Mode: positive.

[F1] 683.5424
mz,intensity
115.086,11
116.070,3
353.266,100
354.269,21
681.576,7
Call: Composition C38H76NaO8+; not identified further. Retention 886 s.

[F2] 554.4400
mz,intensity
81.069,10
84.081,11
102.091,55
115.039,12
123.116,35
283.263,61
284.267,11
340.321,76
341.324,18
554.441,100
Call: Composition C32H60NO6+; not identified further. Retention 915 s.
Fragment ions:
- 81.069 C6H9+
- 84.081 C5H10N+
- 102.091 C5H12NO+
- 115.039 C5H7O3+
- 123.116 C9H15+
- 283.263 C18H35O2+
- 340.321 C21H42NO2+
- 554.441 C32H60NO6+ precursor

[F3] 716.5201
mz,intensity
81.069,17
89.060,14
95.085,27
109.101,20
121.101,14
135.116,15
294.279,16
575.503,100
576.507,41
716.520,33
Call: [M+H]+ of PE 34:2, C39H74NO8P (rule-based lipid annotation). Retention 916 s.
Fragment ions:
- 81.069 C6H9+
- 95.085 C7H11+
- 109.101 C8H13+
- 121.101 C9H13+
- 135.116 C10H15+
- 294.279 C19H36NO+
- 575.503 C37H67O4+
- 716.520 C39H75NO8P+ precursor

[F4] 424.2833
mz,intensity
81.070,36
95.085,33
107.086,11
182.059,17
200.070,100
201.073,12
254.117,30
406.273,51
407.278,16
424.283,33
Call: Ion C27H38NO3+, likely [M+H]+ of C27H37NO3; structure open. Retention 964 s.
Fragment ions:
- 81.070 C6H9+
- 95.085 C7H11+
- 107.086 C8H11+
- 182.059 C12H8NO+
- 200.070 C12H10NO2+
- 254.117 C16H16NO2+
- 406.273 C27H36NO2+ loss of H2O
- 424.283 C27H38NO3+ precursor
Candidates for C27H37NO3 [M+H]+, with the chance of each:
- CC1c2ccc3c(c2C2(O)CC4CCC1N2C4)CC1C3CC(O)C2CC(O)CCC21C 0.34
- none of these 0.66

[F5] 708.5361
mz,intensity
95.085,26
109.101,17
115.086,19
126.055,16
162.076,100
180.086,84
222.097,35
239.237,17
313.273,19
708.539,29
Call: Level 3: C41H73NO8 | [M+H]+ | Bacteriohopanetetrol carbapseudopentose ether or isomer | CC(CCC(O)C(O)C(O)COC1C(N)C(O)C(O)C1(O)CO)C1CCC2(C)C1CCC1(C)C2CCC2C3(C)CCCC(C)(C)C3CCC21C. Retention 974 s.
Fragment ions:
- 95.085 C7H11+
- 109.101 C8H13+
- 126.055 C6H8NO2+
- 162.076 C6H12NO4+
- 180.086 C6H14NO5+
- 222.097 C8H16NO6+
- 708.539 C41H74NO8+ precursor

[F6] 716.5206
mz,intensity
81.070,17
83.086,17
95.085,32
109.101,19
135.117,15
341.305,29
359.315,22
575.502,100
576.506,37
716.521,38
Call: phosphatidylethanolamine; PE 34:2; C39H74NO8P; [M+H]+. Retention 979 s.
Fragment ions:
- 81.070 C6H9+
- 83.086 C6H11+
- 95.085 C7H11+
- 109.101 C8H13+
- 135.117 C10H15+
- 341.305 C21H41O3+
- 359.315 C21H43O4+
- 575.502 C37H67O4+
- 716.521 C39H75NO8P+ precursor

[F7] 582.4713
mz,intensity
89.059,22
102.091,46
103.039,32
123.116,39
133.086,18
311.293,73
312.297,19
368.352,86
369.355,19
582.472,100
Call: Composition C34H64NO6+; not identified further. Retention 1023 s.
Fragment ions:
- 102.091 C5H12NO+
- 103.039 C4H7O3+
- 123.116 C9H15+
- 311.293 C20H39O2+
- 368.352 C23H46NO2+
- 582.472 C34H64NO6+ precursor

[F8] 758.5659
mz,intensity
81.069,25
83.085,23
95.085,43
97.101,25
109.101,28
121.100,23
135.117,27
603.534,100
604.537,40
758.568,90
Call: Ion formula probably C42H81NO8P+. Retention 1031 s.
Fragment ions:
- 81.069 C6H9+
- 83.085 C6H11+
- 95.085 C7H11+
- 97.101 C7H13+
- 109.101 C8H13+
- 121.100 C9H13+
- 135.117 C10H15+
- 603.534 C39H71O4+
- 758.568 C42H81NO8P+ precursor

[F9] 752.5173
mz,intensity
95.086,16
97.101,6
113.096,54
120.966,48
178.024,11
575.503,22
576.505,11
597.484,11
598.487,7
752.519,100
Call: Ion C40H76NNaO8P+, likely [M+Na]+ of C40H76NO8P; structure open. Retention 1033 s.
Fragment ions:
- 95.086 C7H11+
- 97.101 C7H13+
- 113.096 C7H13O+
- 178.024 C3H10NNaO4P+
- 752.519 C40H76NNaO8P+ precursor
Candidates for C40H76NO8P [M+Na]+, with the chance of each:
- CCCCCCCC=CCCCCCCCC(=O)OCC(COP(=O)(O)OCCNC)OC(=O)CCCCCCCC=CCCCCCCC (in silico) 0.12
- PE-NMe(18:1(9Z)/16:1(9Z)), CCCCCCC=CCCCCCCCC(=O)OC(COC(=O)CCCCCCCC=CCCCCCCCC)COP(=O)(O)OCCNC 0.09
- PE-NMe(16:1(9Z)/18:1(11Z)), CCCCCCC=CCCCCCCCCCC(=O)OC(COC(=O)CCCCCCCC=CCCCCCC)COP(=O)(O)OCCNC 0.07
- none of these 0.72

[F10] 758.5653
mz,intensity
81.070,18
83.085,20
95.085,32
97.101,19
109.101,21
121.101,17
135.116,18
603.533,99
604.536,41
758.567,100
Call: Composition C42H81NO8P+; not identified further. Retention 1105 s.
Fragment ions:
- 81.070 C6H9+
- 83.085 C6H11+
- 95.085 C7H11+
- 97.101 C7H13+
- 109.101 C8H13+
- 121.101 C9H13+
- 135.116 C10H15+
- 603.533 C39H71O4+
- 758.567 C42H81NO8P+ precursor

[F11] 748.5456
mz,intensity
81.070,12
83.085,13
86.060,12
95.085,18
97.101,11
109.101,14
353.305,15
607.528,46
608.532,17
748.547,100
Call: Ion C40H79NO9P+, likely [M+H]+ of C40H78NO9P; structure open. Class: Glycerophospholipids. Retention 1127 s.
Fragment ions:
- 81.070 C6H9+
- 83.085 C6H11+
- 86.060 C4H8NO+
- 95.085 C7H11+
- 97.101 C7H13+
- 109.101 C8H13+
- 353.305 C22H41O3+
- 607.528 C38H71O5+
- 748.547 C40H79NO9P+ precursor

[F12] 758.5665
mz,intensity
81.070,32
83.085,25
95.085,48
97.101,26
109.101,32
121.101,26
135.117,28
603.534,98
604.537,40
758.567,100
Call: Ion formula probably C42H81NO8P+. Retention 1152 s.
Fragment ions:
- 81.070 C6H9+
- 83.085 C6H11+
- 95.085 C7H11+
- 97.101 C7H13+
- 109.101 C8H13+
- 121.101 C9H13+
- 135.117 C10H15+
- 603.534 C39H71O4+
- 758.567 C42H81NO8P+ precursor

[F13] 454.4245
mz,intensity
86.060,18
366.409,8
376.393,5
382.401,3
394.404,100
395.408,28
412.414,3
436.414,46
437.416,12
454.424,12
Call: Ion C28H56NO3+, likely [M+H]+ of C28H55NO3; structure open. Retention 1173 s.
Fragment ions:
- 86.060 C4H8NO+
- 366.409 C25H52N+ loss of C3H4O3
- 376.393 C26H50N+ loss of C2H6O3
- 394.404 C26H52NO+ loss of C2H4O2
- 436.414 C28H54NO2+ loss of H2O
- 454.424 C28H56NO3+ precursor
Candidates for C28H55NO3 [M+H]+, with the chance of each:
- CCCCCCCCCCCCCCCCCCCCCCCC(=O)C(CO)NC(C)=O (in silico) 0.12
- none of these 0.88

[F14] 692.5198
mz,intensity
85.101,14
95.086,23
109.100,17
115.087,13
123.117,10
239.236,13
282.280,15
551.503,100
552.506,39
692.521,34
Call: Lipid: PE 32:0 (C37H74NO8P, [M+H]+). Sum composition; the individual chains are not resolved. Retention 1208 s.
Fragment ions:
- 85.101 C6H13+
- 95.086 C7H11+
- 109.100 C8H13+
- 123.117 C9H15+
- 239.236 C16H31O+
- 282.280 C18H36NO+
- 551.503 C35H67O4+
- 692.521 C37H75NO8P+ precursor

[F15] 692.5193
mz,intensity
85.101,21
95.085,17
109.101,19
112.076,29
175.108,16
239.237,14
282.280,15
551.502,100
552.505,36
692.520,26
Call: [M+H]+ of PE 32:0, C37H74NO8P (rule-based lipid annotation). Only the total of carbons and double bonds is known. Retention 1237 s.
Fragment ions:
- 85.101 C6H13+
- 95.085 C7H11+
- 109.101 C8H13+
- 112.076 C6H10NO+
- 239.237 C16H31O+
- 282.280 C18H36NO+
- 551.502 C35H67O4+
- 692.520 C37H75NO8P+ precursor

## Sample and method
Organism: Burkholderia cenocepacia
Acquired on: impact II
Extract: ethyl acetate
Genotype: wild type
Strain: J2315
Method: positive mode, impact II
Medium: M9 minimal medium
Dataset: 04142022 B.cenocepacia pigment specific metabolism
